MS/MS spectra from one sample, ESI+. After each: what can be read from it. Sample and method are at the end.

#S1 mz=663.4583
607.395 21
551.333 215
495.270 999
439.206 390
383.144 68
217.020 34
Level 2: Tris(2,4-di-tert-butylphenyl)phosphate | C42H63O4P | [M+H]+ | CC(C)(C)c1ccc(OP(=O)(Oc2ccc(C(C)(C)C)cc2C(C)(C)C)Oc2ccc(C(C)(C)C)cc2C(C)(C)C)c(C(C)(C)C)c1 Stereochemistry is not determined. Observed at 57.7 min.

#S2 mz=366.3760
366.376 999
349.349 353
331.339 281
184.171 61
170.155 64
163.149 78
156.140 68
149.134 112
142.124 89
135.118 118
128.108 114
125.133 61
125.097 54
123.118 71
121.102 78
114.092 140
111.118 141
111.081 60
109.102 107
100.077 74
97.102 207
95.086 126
Likely formula C24H47NO ([M+H]+, ion C24H48NO+). Observed at 57.6 min.

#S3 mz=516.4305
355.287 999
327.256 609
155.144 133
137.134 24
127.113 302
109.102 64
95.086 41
Likely formula C29H54O6 ([M+NH4]+, ion C29H58NO6+). Observed at 59.3 min.

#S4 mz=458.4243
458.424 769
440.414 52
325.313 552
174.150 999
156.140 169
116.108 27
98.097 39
Likely formula C27H55NO4 ([M+H]+, ion C27H56NO4+). Observed at 55.0 min.
Ranked candidates for C27H55NO4 [M+H]+: CCCCCCCCCCCCCCCCCC(=O)OC(C)CN(CC(C)O)CC(C)O (in silico) 10% | other 90%

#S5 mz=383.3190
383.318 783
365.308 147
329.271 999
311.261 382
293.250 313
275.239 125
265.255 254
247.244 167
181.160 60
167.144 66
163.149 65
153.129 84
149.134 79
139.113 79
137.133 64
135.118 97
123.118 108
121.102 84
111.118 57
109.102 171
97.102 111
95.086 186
The ion is C23H43O4+. Observed at 48.1 min.

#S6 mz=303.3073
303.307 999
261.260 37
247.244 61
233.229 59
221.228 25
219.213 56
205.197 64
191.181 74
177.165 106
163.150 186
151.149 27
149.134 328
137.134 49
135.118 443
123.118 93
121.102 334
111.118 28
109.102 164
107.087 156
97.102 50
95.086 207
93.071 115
The ion is C22H39+. Observed at 51.8 min.

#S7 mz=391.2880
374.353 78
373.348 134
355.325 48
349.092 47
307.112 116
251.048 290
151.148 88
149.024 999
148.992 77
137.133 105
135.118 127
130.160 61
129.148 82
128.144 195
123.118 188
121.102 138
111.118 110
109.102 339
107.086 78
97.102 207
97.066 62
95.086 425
The ion is C24H39O4+. Observed at 54.5 min.

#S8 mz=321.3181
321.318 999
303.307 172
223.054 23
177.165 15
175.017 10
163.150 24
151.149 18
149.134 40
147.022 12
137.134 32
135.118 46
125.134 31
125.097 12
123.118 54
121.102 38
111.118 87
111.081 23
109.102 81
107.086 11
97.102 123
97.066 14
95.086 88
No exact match. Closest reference: Lactobacillic acid, CCCCCCC1CC1CCCCCCCCCC(=O)O ([M+H-H2O]+ 279.2682), shifted by +42.0470 (+C3H6). Ion formula C22H41O+. Observed at 51.6 min.

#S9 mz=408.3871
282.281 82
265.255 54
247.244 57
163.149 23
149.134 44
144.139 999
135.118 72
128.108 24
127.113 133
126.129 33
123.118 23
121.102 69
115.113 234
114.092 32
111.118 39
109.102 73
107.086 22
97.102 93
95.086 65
The ion is C26H50NO2+. Observed at 49.5 min.

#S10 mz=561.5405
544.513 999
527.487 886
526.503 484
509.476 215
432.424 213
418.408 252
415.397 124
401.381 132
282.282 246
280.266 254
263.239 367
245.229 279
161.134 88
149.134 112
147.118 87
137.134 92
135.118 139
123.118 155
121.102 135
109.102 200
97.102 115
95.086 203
Ion formula probably C36H69N2O2+. Observed at 58.2 min.

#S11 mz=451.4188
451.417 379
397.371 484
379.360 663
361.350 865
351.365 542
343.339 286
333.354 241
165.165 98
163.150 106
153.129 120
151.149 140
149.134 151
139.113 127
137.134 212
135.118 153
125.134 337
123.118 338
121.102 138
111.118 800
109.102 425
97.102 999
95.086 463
The ion is C29H55O3+. Observed at 54.5 min.

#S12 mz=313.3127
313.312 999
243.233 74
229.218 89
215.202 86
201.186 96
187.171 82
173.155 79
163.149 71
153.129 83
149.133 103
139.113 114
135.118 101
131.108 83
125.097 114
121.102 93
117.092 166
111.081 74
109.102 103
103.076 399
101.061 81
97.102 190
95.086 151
The ion is C20H41O2+. Observed at 59.0 min.

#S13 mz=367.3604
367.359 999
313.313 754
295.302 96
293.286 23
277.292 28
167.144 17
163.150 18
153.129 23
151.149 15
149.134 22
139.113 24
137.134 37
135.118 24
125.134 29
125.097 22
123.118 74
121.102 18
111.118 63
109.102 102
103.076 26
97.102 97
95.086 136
The ion is C24H47O2+. Observed at 59.0 min.

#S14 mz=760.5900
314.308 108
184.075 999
[M+H]+ of PC 34:1, C42H82NO8P. Observed at 56.2 min.

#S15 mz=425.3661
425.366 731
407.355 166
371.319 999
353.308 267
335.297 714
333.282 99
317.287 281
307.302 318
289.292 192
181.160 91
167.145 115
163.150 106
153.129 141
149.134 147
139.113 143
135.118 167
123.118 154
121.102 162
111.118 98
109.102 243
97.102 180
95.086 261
The ion is C26H49O4+. Observed at 58.0 min.

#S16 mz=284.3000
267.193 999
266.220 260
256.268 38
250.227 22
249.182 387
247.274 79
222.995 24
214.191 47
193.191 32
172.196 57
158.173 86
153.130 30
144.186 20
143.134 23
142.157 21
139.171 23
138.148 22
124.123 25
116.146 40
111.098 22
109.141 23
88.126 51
Not annotated. Observed at 55.8 min.

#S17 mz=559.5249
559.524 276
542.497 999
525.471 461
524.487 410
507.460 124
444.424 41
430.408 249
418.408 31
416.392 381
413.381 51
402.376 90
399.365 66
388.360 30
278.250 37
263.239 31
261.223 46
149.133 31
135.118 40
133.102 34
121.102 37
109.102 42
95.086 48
Ion formula probably C36H67N2O2+. Observed at 53.8 min.

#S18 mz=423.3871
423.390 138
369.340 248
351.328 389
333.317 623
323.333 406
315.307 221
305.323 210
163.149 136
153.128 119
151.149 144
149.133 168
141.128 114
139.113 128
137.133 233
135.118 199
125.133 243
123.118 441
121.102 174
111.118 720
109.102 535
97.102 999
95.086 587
Ion formula probably C27H51O3+. Observed at 47.8 min.

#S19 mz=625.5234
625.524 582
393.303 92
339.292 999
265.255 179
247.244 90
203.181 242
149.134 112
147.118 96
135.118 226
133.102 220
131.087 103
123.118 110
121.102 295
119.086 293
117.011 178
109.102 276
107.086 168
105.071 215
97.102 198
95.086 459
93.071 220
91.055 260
Likely formula C41H70O5 ([M+H-H2O]+, ion C41H69O4+). Observed at 57.6 min.

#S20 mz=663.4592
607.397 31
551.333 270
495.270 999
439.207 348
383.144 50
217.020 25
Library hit: Tris(2,4-di-tert-butylphenyl)phosphate; C42H63O4P; [M+H]+; CC(C)(C)c1ccc(OP(=O)(Oc2ccc(C(C)(C)C)cc2C(C)(C)C)Oc2ccc(C(C)(C)C)cc2C(C)(C)C)c(C(C)(C)C)c1. Observed at 59.0 min.

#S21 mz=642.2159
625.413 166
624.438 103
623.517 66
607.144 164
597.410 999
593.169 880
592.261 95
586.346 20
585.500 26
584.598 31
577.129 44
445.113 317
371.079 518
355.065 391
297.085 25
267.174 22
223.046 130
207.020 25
Unassigned. Observed at 55.3 min.

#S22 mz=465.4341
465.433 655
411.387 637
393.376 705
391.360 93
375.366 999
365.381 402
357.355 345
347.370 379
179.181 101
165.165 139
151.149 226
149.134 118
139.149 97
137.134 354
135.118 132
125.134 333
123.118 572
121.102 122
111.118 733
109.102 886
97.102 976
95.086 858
Ion formula probably C30H57O3+. Observed at 56.4 min.

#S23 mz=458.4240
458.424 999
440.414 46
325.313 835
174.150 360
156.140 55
Likely formula C27H55NO4 ([M+H]+, ion C27H56NO4+). Observed at 53.9 min.
Ranked candidates for C27H55NO4 [M+H]+: CCCCCCCCCCCCCCCCCC(=O)OC(C)CN(CC(C)O)CC(C)O (in silico) 10% | other 90%

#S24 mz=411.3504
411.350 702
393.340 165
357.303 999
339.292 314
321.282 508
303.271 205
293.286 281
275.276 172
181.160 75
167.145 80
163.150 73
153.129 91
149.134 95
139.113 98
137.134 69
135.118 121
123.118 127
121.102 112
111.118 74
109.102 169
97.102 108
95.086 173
Ion formula probably C25H47O4+. Observed at 55.3 min.

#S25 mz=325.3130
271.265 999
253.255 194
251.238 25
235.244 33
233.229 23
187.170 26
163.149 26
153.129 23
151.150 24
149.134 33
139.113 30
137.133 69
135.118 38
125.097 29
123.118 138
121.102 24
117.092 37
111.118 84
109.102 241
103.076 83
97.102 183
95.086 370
The ion is C21H41O2+. Observed at 50.0 min.
Ranked candidates: cyclobutyl heptadecanoate, CCCCCCCCCCCCCCCCC(=O)OC1CCC1 as [M+H]+ 18% | CCCCCCCCCCCCCCCCC(=O)OC(C)C(C)O as [M+H-H2O]+ 3% | other 79%

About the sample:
Source: Mus musculus
Mass spectrometer: LTQ Orbitrap Velos
Preparation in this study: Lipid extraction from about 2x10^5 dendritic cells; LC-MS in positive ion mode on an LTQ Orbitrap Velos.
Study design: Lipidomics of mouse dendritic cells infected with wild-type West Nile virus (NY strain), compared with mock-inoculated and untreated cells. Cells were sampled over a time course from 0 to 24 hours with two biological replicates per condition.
Material: dendritic cells
Treatment: West Nile virus wild type (WNV-NY)
Method: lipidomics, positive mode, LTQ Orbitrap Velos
Time: 24 h
Project: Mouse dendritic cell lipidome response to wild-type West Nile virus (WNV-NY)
